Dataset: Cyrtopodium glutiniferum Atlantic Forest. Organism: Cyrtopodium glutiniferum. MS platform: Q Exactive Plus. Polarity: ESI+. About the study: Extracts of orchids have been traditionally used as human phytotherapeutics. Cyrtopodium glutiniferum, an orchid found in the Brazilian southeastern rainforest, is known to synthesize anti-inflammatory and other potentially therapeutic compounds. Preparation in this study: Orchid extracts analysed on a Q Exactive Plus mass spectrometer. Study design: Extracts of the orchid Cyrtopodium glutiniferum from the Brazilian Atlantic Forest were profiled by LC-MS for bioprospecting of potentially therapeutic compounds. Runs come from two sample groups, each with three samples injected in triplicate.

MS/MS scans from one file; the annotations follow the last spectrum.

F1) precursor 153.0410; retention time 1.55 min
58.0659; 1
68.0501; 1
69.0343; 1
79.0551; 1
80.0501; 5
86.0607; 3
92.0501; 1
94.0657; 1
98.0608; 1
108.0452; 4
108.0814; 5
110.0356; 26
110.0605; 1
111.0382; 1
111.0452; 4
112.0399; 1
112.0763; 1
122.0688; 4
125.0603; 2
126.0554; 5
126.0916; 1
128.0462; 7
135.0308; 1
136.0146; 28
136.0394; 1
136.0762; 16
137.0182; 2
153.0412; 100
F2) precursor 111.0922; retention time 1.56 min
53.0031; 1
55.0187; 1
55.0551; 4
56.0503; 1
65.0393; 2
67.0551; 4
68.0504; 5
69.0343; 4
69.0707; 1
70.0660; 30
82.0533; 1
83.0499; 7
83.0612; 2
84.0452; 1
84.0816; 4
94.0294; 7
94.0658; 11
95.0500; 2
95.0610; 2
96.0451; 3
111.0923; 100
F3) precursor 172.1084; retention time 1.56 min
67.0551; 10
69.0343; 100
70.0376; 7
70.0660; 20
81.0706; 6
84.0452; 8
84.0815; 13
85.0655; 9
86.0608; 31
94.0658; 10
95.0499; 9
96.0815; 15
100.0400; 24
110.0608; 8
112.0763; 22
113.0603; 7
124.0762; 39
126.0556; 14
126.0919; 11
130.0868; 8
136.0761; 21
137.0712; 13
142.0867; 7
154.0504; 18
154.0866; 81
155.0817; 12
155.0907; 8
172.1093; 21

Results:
F1 (153.0410): Likely formula C5H4N4O2 ([M+H]+, ion C5H5N4O2+).
Possible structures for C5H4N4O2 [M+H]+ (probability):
Oxypurinol, O=c1nc2[nH][nH]cc-2c(=O)[nH]1: 0.25
7,9-dihydro-3H-purine-2,8-dione, O=c1ncc2[nH]c(=O)[nH]c2[nH]1: 0.03
none of these: 0.72
Peak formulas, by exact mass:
m/z 110.0356 C4H4N3O+ (loss of HNCO)
m/z 153.0412 C5H5N4O2+ precursor
F2 (111.0922): Composition C6H11N2+; not identified further.
Peak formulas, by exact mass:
m/z 55.0551 C4H7+ (loss of C2H4N2)
m/z 56.0503 C3H6N+ (loss of C3H5N)
m/z 65.0393 C5H5+ (loss of CH6N2)
m/z 67.0551 C5H7+ (loss of CH4N2)
m/z 68.0504 C4H6N+ (loss of C2H5N)
m/z 69.0707 C5H9+ (loss of CH2N2)
m/z 70.0660 C4H8N+ (loss of C2H3N)
m/z 83.0612 C4H7N2+ (loss of C2H4)
m/z 84.0816 C5H10N+ (loss of HCN)
m/z 94.0658 C6H8N+ (loss of NH3)
m/z 95.0610 C5H7N2+ (loss of CH4)
m/z 111.0923 C6H11N2+ precursor
F3 (172.1084): Composition C7H14N3O2+; not identified further.
Peak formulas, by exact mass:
m/z 67.0551 C5H7+
m/z 69.0343 C4H5O+
m/z 70.0660 C4H8N+
m/z 81.0706 C6H9+ (loss of CH5N3O2)
m/z 84.0452 C4H6NO+ (loss of C3H8N2O)
m/z 84.0815 C5H10N+ (loss of C2H4N2O2)
m/z 85.0655 C5H9O+ (loss of C2H5N3O)
m/z 86.0608 C4H8NO+ (loss of C3H6N2O)
m/z 94.0658 C6H8N+ (loss of CH6N2O2)
m/z 95.0499 C6H7O+ (loss of CH7N3O)
m/z 96.0815 C6H10N+ (loss of CH4N2O2)
m/z 100.0400 C4H6NO2+ (loss of C3H8N2)
m/z 110.0608 C6H8NO+ (loss of CH6N2O)
m/z 112.0763 C6H10NO+ (loss of CH4N2O)
m/z 113.0603 C6H9O2+ (loss of CH5N3)
m/z 126.0556 C6H8NO2+ (loss of CH6N2)
m/z 130.0868 C6H12NO2+ (loss of CH2N2)
m/z 137.0712 C7H9N2O+ (loss of H2O + NH3)
m/z 155.0817 C7H11N2O2+ (loss of NH3)
m/z 172.1093 C7H14N3O2+ precursor
